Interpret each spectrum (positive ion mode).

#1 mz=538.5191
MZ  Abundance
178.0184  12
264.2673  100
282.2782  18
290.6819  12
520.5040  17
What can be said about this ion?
[M+H]+ of Cer 18:1;O2/16:0, C34H67NO3 (rule-based lipid annotation). Double-bond positions are not determined.
Assigned peaks: m/z 264.2673 C18H34N+ | m/z 282.2782 C18H36NO+

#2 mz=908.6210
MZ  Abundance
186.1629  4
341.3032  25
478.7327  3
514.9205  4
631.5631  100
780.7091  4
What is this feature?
Level 3: PI 38:2 | C47H87O13P | [M+NH4]+. Sum composition; the individual chains are not resolved.
Assigned peaks: m/z 341.3032 C21H41O3+ | m/z 631.5631 C41H75O4+

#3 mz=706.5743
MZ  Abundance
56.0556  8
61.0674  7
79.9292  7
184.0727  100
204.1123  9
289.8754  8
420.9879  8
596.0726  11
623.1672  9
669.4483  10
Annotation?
Level 3: PC O-31:0 | C39H80NO7P | [M+H]+.
Assigned peaks: m/z 184.0727 C5H15NO4P+

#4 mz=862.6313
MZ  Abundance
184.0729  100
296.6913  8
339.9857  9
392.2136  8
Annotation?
C50H89NO8P+; most likely C50H88NO8P as [M+H]+. No structure assigned. Class: Glycerophospholipids.
Assigned peaks: m/z 184.0729 C5H15NO4P+

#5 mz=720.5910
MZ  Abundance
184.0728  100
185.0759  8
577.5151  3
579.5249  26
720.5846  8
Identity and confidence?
Lipid: PC O-32:0 (C40H82NO7P, [M+H]+).
Assigned peaks: m/z 184.0728 C5H15NO4P+ | m/z 720.5846 C40H83NO7P+ (precursor)

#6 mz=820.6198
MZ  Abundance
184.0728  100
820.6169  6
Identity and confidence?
[M+H]+ of PC O-40:6, C48H86NO7P (rule-based lipid annotation).
Assigned peaks: m/z 184.0728 C5H15NO4P+ | m/z 820.6169 C48H87NO7P+ (precursor)

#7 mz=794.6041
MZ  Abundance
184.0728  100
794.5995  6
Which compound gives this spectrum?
Lipid: PC O-38:5 (C46H84NO7P, [M+H]+).
Assigned peaks: m/z 184.0728 C5H15NO4P+ | m/z 794.5995 C46H85NO7P+ (precursor)

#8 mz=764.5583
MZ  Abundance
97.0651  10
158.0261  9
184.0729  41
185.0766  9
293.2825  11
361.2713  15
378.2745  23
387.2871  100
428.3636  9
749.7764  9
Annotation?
Ion formula C44H79NO7P+; adduct and structure open. Class: Glycerophospholipids.
Assigned peaks: m/z 97.0651 C6H9O+ | m/z 184.0729 C5H15NO4P+ | m/z 293.2825 C20H37O+ | m/z 361.2713 C23H37O3+ | m/z 378.2745 C19H41NO4P+ | m/z 387.2871 C25H39O3+

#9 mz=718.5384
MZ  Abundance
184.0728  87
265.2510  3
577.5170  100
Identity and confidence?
Ion formula C39H77NO8P+; adduct and structure open. Class: Glycerophospholipids.
Assigned peaks: m/z 184.0728 C5H15NO4P+ | m/z 577.5170 C37H69O4+

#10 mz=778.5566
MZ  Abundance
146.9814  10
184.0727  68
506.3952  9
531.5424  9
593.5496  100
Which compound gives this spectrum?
Lipid PS 35:0 (C41H80NO10P, [M+H]+); chains and positions are not fixed.
Assigned peaks: m/z 184.0727 C5H15NO4P+ | m/z 506.3952 C27H57NO5P+ | m/z 593.5496 C38H73O4+

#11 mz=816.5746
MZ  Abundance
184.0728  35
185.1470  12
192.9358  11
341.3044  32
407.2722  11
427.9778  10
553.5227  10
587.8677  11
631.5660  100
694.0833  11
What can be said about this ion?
[M+H]+ of PS 38:2, C44H82NO10P (rule-based lipid annotation).
Assigned peaks: m/z 341.3044 C21H41O3+ | m/z 407.2722 C31H35+ | m/z 631.5660 C41H75O4+

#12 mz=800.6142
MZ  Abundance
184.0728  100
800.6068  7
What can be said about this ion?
Ion formula C45H87NO8P+; adduct and structure open. Class: Glycerophospholipids.
Assigned peaks: m/z 184.0728 C5H15NO4P+ | m/z 800.6068 C45H87NO8P+ (precursor)

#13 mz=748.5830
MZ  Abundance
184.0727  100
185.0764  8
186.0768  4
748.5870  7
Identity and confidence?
C41H83NO8P+; most likely C41H82NO8P as [M+H]+. No structure assigned. Class: Glycerophospholipids.
Assigned peaks: m/z 184.0727 C5H15NO4P+ | m/z 748.5870 C41H83NO8P+ (precursor)

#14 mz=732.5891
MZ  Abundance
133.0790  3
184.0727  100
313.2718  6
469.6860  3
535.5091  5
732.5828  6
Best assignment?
ether phosphatidylcholine; PC O-33:1; C41H82NO7P; [M+H]+.
Assigned peaks: m/z 184.0727 C5H15NO4P+ | m/z 313.2718 C19H37O3+ | m/z 732.5828 C41H83NO7P+ (precursor)

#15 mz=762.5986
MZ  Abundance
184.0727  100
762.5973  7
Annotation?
Lipid PC 34:0 (C42H84NO8P, [M+H]+); chains and positions are not fixed.
Assigned peaks: m/z 184.0727 C5H15NO4P+ | m/z 762.5973 C42H85NO8P+ (precursor)

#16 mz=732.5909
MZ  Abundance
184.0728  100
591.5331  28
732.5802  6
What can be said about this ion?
[M+H]+ of PC O-33:1, C41H82NO7P (rule-based lipid annotation).
Assigned peaks: m/z 184.0728 C5H15NO4P+ | m/z 591.5331 C38H71O4+ | m/z 732.5802 C41H83NO7P+ (precursor)

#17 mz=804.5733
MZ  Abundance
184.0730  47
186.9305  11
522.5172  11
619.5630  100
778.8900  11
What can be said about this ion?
phosphatidylserine; PS 37:1; C43H82NO10P; [M+H]+.
Assigned peaks: m/z 619.5630 C40H75O4+

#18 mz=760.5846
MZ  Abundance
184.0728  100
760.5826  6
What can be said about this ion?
C42H83NO8P+; most likely C42H82NO8P as [M+H]+. No structure assigned. Class: Glycerophospholipids.
Assigned peaks: m/z 184.0728 C5H15NO4P+ | m/z 760.5826 C42H83NO8P+ (precursor)

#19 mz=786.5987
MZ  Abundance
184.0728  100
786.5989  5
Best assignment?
Ion formula C44H85NO8P+; adduct and structure open. Class: Glycerophospholipids.
Assigned peaks: m/z 184.0728 C5H15NO4P+ | m/z 786.5989 C44H85NO8P+ (precursor)

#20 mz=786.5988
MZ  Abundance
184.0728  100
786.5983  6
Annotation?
Ion formula C44H85NO8P+; adduct and structure open. Class: Glycerophospholipids.
Assigned peaks: m/z 184.0728 C5H15NO4P+ | m/z 786.5983 C44H85NO8P+ (precursor)

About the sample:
Organism or sample type: Homo sapiens
Instrument: Thermo Q Exactive Orbitrap
Strain: CWR22res
Material: prostate cancer cells
Extract: butanol-methanol 1:1
Genotype: empty vector control
This injection: condition: CWR22res_EV; chromatography: Reversed phase; Acquity CSH C18 (100 x 2.1mm, 1.7um)
Dataset: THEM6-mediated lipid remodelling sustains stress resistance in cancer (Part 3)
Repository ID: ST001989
